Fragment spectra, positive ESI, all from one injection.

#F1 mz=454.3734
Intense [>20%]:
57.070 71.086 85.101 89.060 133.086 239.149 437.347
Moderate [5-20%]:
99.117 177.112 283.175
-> Likely formula C23H48O7 ([M+NH4]+, ion C23H52NO7+). It comes off at 6.9 min.
Annotated peaks: 57.070 C4H9+; 71.086 C5H11+; 85.101 C6H13+; 89.060 C4H9O2+; 99.117 C7H15+; 133.086 C6H13O3+; 177.112 C8H17O4+; 239.149 C10H23O6+; 283.175 C12H27O7+; 437.347 C23H49O7+ (NH3 lost)
Ranked candidates for C23H48O7 [M+NH4]+: CCCCCCCCCCOCC(C)OCCOCCOCCOCCOCCO (in silico), p=17%; something else, p=83%

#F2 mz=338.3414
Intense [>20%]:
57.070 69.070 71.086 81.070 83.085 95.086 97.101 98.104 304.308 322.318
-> Likely formula C22H43NO ([M+H]+, ion C22H44NO+). It comes off at 9.5 min.
Annotated peaks: 57.070 C4H9+; 69.070 C5H9+; 71.086 C5H11+; 81.070 C6H9+; 83.085 C6H11+; 95.086 C7H11+; 97.101 C7H13+

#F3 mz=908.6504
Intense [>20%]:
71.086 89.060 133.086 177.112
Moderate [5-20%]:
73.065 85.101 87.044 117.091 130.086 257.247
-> Likely formula C44H90O17 ([M+NH4]+, ion C44H94NO17+). It comes off at 7.1 min.
Annotated peaks: 71.086 C5H11+; 73.065 C4H9O+; 85.101 C6H13+; 87.044 C4H7O2+; 89.060 C4H9O2+; 117.091 C6H13O2+; 133.086 C6H13O3+; 177.112 C8H17O4+; 257.247 C16H33O2+
Ranked candidates for C44H90O17 [M+NH4]+: CCCCCCCCCCCCOCCOCCOCCOCCOCCOCCOCCOCCOCCOCCOCCOCCOCCOCCOCCOCCO, p=30%; something else, p=70%

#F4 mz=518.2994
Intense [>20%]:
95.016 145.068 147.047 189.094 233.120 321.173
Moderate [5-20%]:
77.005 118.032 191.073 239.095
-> Not annotated. It comes off at 7.5 min.

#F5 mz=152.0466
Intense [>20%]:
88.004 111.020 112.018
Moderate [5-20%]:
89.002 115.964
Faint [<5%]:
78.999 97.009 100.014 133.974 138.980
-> Unassigned. It comes off at 9.0 min.

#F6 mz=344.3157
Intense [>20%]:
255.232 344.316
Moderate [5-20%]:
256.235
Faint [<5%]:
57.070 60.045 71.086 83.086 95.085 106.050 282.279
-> Likely formula C20H42NO3 ([M]+, ion C20H42NO3+). It comes off at 6.3 min.
Annotated peaks: 106.050 C3H8NO3+; 255.232 C16H31O2+ (C4H11NO lost); 344.316 C20H42NO3+ precursor
Ranked candidates for C20H42NO3 [M]+: CCCCCCCCCCCCCC(=O)OCC[N+](C)(C)CCO (in silico), p=13%; something else, p=87%

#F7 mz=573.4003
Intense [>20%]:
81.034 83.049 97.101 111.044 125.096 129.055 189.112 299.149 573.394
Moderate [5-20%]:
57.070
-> Not annotated. It comes off at 8.2 min.

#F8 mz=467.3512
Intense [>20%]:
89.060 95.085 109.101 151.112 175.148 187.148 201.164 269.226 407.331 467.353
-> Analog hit: Alisol B 23-acetate | CC(=O)OC(CC(C)C1=C2CC(O)C3C4(C)CCC(=O)C(C)(C)C4CCC3(C)C2(C)CC1)C1OC1(C)C | [M+H-2H2O]+ | delta -12.0000 | -C. Ion formula C31H47O3+. Treat the relationship as a lead only. It comes off at 8.7 min.
Annotated peaks: 95.085 C7H11+; 109.101 C8H13+; 151.112 C10H15O+; 175.148 C13H19+; 187.148 C14H19+; 201.164 C15H21+; 407.331 C29H43O+ (C2H4O2 lost); 467.353 C31H47O3+ precursor

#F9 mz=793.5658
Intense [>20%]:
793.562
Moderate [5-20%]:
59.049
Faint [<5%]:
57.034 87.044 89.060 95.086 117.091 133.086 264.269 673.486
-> Likely formula C40H82O13 ([M+Na]+, ion C40H82NaO13+). Class: Organooxygen compounds. This ion alone may not settle the call. It comes off at 8.6 min.
Annotated peaks: 57.034 C3H5O+; 59.049 C3H7O+; 87.044 C4H7O2+; 89.060 C4H9O2+; 95.086 C7H11+; 117.091 C6H13O2+; 133.086 C6H13O3+; 793.562 C40H82NaO13+ precursor

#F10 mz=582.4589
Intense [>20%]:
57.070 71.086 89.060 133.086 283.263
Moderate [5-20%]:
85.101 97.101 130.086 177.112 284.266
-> Ion formula C30H64NO9+; adduct and structure open. It comes off at 8.4 min.
Annotated peaks: 57.070 C4H9+; 71.086 C5H11+; 85.101 C6H13+; 89.060 C4H9O2+; 97.101 C7H13+; 133.086 C6H13O3+; 177.112 C8H17O4+; 283.263 C18H35O2+

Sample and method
Source given for the study: built environment
Acquired on: Q Exactive
Sample metadata: method: C18 positive ESI Q Exactive Plus; setting: office building; extract: 50% ethanol; surface location: couch_Rarmrest; material: wood surface swab
Dataset: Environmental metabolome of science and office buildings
